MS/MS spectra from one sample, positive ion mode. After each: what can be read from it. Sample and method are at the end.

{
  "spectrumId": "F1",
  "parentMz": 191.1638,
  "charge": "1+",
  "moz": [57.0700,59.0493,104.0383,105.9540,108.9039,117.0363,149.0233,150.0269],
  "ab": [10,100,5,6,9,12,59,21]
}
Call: Ion C10H23O3+, likely [M+H]+ of C10H22O3; structure open. Estimated probability 0.95. Observed at 11.9 min.
Structure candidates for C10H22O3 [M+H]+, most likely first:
  1-(1-butoxypropan-2-yloxy)propan-2-ol, CCCCOCC(C)OCC(C)O: 17%
  3-(3-butoxypropoxy)propan-1-ol, CCCCOCCCOCCCO (in silico): 3%
  none of these: 80%
Peak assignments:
  57.0700 = C4H9+
  59.0493 = C3H7O+

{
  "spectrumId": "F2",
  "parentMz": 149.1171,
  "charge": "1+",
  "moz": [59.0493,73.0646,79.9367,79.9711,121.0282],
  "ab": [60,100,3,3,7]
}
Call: Ion C7H17O3+, likely [M+H]+ of C7H16O3; structure open. Estimated probability 0.98. Observed at 11.9 min.
Structure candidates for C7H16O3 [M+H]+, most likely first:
  1-(1-methoxypropan-2-yloxy)propan-2-ol, COCC(C)OCC(C)O: 21%
  2-(2-methoxypropoxy)propan-1-ol, COC(C)COC(C)CO: 3%
  none of these: 76%
Peak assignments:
  59.0493 = C3H7O+
  73.0646 = C4H9O+

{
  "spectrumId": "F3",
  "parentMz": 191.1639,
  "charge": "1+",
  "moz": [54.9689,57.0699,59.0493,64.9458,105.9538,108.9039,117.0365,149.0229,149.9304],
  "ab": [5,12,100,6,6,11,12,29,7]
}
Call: Ion C10H23O3+, likely [M+H]+ of C10H22O3; structure open. Estimated probability 0.95. Observed at 12.1 min.
Structure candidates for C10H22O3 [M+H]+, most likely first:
  1-(1-butoxypropan-2-yloxy)propan-2-ol, CCCCOCC(C)OCC(C)O: 17%
  3-(3-butoxypropoxy)propan-1-ol, CCCCOCCCOCCCO (in silico): 3%
  none of these: 80%
Peak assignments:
  57.0699 = C4H9+
  59.0493 = C3H7O+

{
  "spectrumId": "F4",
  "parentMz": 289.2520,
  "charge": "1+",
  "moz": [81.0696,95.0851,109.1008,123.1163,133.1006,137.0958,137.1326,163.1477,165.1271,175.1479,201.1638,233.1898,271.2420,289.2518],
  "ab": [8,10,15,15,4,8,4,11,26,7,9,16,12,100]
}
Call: Composition C20H33O+; not identified further. Estimated probability 1.00. Observed at 12.2 min.
Peak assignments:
  81.0696 = C6H9+
  95.0851 = C7H11+
  109.1008 = C8H13+
  123.1163 = C9H15+
  133.1006 = C10H13+
  137.0958 = C9H13O+
  137.1326 = C10H17+
  163.1477 = C12H19+
  165.1271 = C11H17O+
  175.1479 = C13H19+
  201.1638 = C15H21+
  233.1898 = C16H25O+
  271.2420 = C20H31+
  289.2518 = precursor

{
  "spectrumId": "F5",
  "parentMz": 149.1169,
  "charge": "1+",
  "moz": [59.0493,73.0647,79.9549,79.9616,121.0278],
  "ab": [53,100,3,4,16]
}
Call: Ion C7H17O3+, likely [M+H]+ of C7H16O3; structure open. Estimated probability 0.98. Observed at 12.3 min.
Structure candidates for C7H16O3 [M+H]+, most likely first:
  1-(1-methoxypropan-2-yloxy)propan-2-ol, COCC(C)OCC(C)O: 21%
  2-(2-methoxypropoxy)propan-1-ol, COC(C)COC(C)CO: 3%
  none of these: 76%
Peak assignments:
  59.0493 = C3H7O+
  73.0647 = C4H9O+

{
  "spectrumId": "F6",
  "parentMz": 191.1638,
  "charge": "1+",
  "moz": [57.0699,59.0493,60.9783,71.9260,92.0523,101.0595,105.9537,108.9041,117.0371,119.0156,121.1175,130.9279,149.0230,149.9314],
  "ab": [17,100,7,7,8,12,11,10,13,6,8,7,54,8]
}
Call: Ion C10H23O3+, likely [M+H]+ of C10H22O3; structure open. Class: Organooxygen compounds. Estimated probability 0.94. Observed at 12.5 min.
Structure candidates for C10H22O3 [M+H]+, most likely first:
  1-(1-butoxypropan-2-yloxy)propan-2-ol, CCCCOCC(C)OCC(C)O: 17%
  3-(3-butoxypropoxy)propan-1-ol, CCCCOCCCOCCCO (in silico): 3%
  none of these: 80%
Peak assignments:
  57.0699 = C4H9+
  59.0493 = C3H7O+
  101.0595 = C5H9O2+

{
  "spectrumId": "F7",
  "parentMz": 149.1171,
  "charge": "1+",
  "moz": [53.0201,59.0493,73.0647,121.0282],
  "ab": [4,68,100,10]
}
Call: Ion C7H17O3+, likely [M+H]+ of C7H16O3; structure open. Estimated probability 0.98. Observed at 12.5 min.
Structure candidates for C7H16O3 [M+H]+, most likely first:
  1-(1-methoxypropan-2-yloxy)propan-2-ol, COCC(C)OCC(C)O: 21%
  2-(2-methoxypropoxy)propan-1-ol, COC(C)COC(C)CO: 3%
  none of these: 76%
Peak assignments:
  59.0493 = C3H7O+
  73.0647 = C4H9O+

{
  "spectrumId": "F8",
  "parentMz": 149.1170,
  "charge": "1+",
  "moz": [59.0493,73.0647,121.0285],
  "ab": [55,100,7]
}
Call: Ion C7H17O3+, likely [M+H]+ of C7H16O3; structure open. Class: Organooxygen compounds. Estimated probability 0.98. Observed at 12.7 min.
Structure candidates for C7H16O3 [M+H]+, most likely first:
  1-(1-methoxypropan-2-yloxy)propan-2-ol, COCC(C)OCC(C)O: 21%
  2-(2-methoxypropoxy)propan-1-ol, COC(C)COC(C)CO: 3%
  none of these: 76%
Peak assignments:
  59.0493 = C3H7O+
  73.0647 = C4H9O+

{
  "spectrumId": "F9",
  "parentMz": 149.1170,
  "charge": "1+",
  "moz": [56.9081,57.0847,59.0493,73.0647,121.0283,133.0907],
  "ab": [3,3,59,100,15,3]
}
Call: Ion C7H17O3+, likely [M+H]+ of C7H16O3; structure open. Estimated probability 0.98. Observed at 13.1 min.
Structure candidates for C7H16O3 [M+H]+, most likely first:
  1-(1-methoxypropan-2-yloxy)propan-2-ol, COCC(C)OCC(C)O: 21%
  2-(2-methoxypropoxy)propan-1-ol, COC(C)COC(C)CO: 3%
  none of these: 76%
Peak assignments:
  59.0493 = C3H7O+
  73.0647 = C4H9O+

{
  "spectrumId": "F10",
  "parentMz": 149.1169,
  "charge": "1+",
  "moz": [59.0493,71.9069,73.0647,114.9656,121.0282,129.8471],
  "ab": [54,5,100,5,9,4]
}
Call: Ion C7H17O3+, likely [M+H]+ of C7H16O3; structure open. Class: Organooxygen compounds. Estimated probability 0.98. Observed at 13.3 min.
Structure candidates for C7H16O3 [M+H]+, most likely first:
  1-(1-methoxypropan-2-yloxy)propan-2-ol, COCC(C)OCC(C)O: 21%
  2-(2-methoxypropoxy)propan-1-ol, COC(C)COC(C)CO: 3%
  none of these: 76%
Peak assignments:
  59.0493 = C3H7O+
  73.0647 = C4H9O+

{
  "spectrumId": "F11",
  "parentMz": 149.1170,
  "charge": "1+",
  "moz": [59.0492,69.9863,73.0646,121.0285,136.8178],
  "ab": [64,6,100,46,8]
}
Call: Ion C7H17O3+, likely [M+H]+ of C7H16O3; structure open. Estimated probability 0.97. Observed at 13.4 min.
Structure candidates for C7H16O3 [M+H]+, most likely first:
  1-(1-methoxypropan-2-yloxy)propan-2-ol, COCC(C)OCC(C)O: 21%
  2-(2-methoxypropoxy)propan-1-ol, COC(C)COC(C)CO: 3%
  none of these: 76%
Peak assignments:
  59.0492 = C3H7O+
  73.0646 = C4H9O+

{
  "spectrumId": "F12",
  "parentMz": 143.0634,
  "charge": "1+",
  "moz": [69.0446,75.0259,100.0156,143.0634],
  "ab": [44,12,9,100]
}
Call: Ion C6H11N2S+, likely [M+H]+ of C6H10N2S; structure open. Estimated probability 0.92. Observed at 13.5 min.
Structure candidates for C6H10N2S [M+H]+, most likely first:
  2-pyrazol-1-ylpropane-2-thiol, CC(C)(S)n1cccn1: 10%
  1-imidazol-1-ylpropane-2-thiol, CC(S)Cn1ccnc1: 5%
  3-imidazol-1-ylpropane-1-thiol, SCCCn1ccnc1: 4%
  none of these: 81%
Peak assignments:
  69.0446 = C3H5N2+
  75.0259 = C3H7S+
  143.0634 = precursor

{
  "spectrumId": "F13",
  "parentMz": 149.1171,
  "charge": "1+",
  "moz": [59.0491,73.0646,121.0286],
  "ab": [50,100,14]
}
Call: Ion C7H17O3+, likely [M+H]+ of C7H16O3; structure open. Estimated probability 0.98. Observed at 13.6 min.
Structure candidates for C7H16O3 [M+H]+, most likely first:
  1-(1-methoxypropan-2-yloxy)propan-2-ol, COCC(C)OCC(C)O: 21%
  2-(2-methoxypropoxy)propan-1-ol, COC(C)COC(C)CO: 3%
  none of these: 76%
Peak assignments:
  59.0491 = C3H7O+
  73.0646 = C4H9O+

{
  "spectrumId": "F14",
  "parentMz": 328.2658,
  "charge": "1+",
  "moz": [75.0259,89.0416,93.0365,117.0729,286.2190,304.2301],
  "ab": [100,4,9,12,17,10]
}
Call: Level 4: C19H37NOS | [M+H]+. Observed at 13.7 min.
Peak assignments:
  75.0259 = C3H7S+
  93.0365 = C3H9OS+
  117.0729 = C6H13S+
  286.2190 = C16H32NOS+

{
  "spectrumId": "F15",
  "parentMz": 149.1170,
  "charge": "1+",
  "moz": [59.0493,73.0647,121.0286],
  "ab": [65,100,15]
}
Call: Ion C7H17O3+, likely [M+H]+ of C7H16O3; structure open. Estimated probability 0.98. Observed at 13.8 min.
Structure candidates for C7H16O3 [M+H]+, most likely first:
  1-(1-methoxypropan-2-yloxy)propan-2-ol, COCC(C)OCC(C)O: 21%
  2-(2-methoxypropoxy)propan-1-ol, COC(C)COC(C)CO: 3%
  none of these: 76%
Peak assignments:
  59.0493 = C3H7O+
  73.0647 = C4H9O+

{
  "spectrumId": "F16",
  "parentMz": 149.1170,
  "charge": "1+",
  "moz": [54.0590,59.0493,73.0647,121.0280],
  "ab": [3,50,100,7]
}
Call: Ion C7H17O3+, likely [M+H]+ of C7H16O3; structure open. Estimated probability 0.98. Observed at 14.0 min.
Structure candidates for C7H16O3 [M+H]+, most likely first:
  1-(1-methoxypropan-2-yloxy)propan-2-ol, COCC(C)OCC(C)O: 21%
  2-(2-methoxypropoxy)propan-1-ol, COC(C)COC(C)CO: 3%
  none of these: 76%
Peak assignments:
  59.0493 = C3H7O+
  73.0647 = C4H9O+

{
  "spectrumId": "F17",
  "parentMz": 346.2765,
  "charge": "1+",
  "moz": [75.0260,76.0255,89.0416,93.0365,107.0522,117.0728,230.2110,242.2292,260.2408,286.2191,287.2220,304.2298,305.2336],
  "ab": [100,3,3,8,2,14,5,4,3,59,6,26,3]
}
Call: Formula only (level 4): C19H39NO2S, [M+H]+. Observed at 14.2 min.
Peak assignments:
  75.0260 = C3H7S+
  93.0365 = C3H9OS+
  117.0728 = C6H13S+
  230.2110 = C13H28NO2+
  286.2191 = C16H32NOS+
  304.2298 = C16H34NO2S+

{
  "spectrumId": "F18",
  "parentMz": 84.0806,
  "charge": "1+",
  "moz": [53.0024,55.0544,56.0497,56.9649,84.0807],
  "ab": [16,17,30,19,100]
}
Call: Composition C5H10N+; not identified further. Estimated probability 0.99. Observed at 14.7 min.
Structure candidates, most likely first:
  Pentanenitrile, CCCCC#N as [M+H]+: 16%
  Isovaleramide, CC(C)CC(N)=O as [M+H-H2O]+: 3%
  none of these: 81%
Peak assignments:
  55.0544 = C4H7+
  56.0497 = C3H6N+
  84.0807 = precursor

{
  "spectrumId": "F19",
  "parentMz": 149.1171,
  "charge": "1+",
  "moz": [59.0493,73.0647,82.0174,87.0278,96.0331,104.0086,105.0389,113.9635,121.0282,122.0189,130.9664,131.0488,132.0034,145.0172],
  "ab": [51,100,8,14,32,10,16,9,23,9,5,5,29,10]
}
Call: Ion C7H17O3+, likely [M+H]+ of C7H16O3; structure open. Estimated probability 0.95. Observed at 14.7 min.
Structure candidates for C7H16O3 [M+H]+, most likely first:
  1-(1-methoxypropan-2-yloxy)propan-2-ol, COCC(C)OCC(C)O: 8%
  2-(2-methoxypropoxy)propan-1-ol, COC(C)COC(C)CO: 3%
  1-(2-methoxypropoxy)propan-2-ol, COC(C)COCC(C)O: 3%
  none of these: 86%
Peak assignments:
  59.0493 = C3H7O+
  73.0647 = C4H9O+

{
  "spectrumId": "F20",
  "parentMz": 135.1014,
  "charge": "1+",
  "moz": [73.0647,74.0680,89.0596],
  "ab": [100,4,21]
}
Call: Composition C6H15O3+; not identified further. Class: Organooxygen compounds. Estimated probability 1.00. Observed at 14.8 min.
Peak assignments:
  73.0647 = C4H9O+
  89.0596 = C4H9O2+

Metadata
Organisms in the study include: Aspergillaceae sp., Meruliaceae sp.
Acquired on: Q Exactive Plus
Preparation in this study: Swabs extracted in ethanol, dried and reconstituted in 5% acetonitrile/water with 0.1% formic acid; wood shavings (20 mg) extracted in 50/50 methanol/water overnight; reversed-phase LC-MS/MS on Q Exactive Plus.
Material: unwetted wood shavings
Extract: 50/50 methanol/water
Dataset: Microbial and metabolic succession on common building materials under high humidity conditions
Keywords: metabolomics, built environment, wood
MassIVE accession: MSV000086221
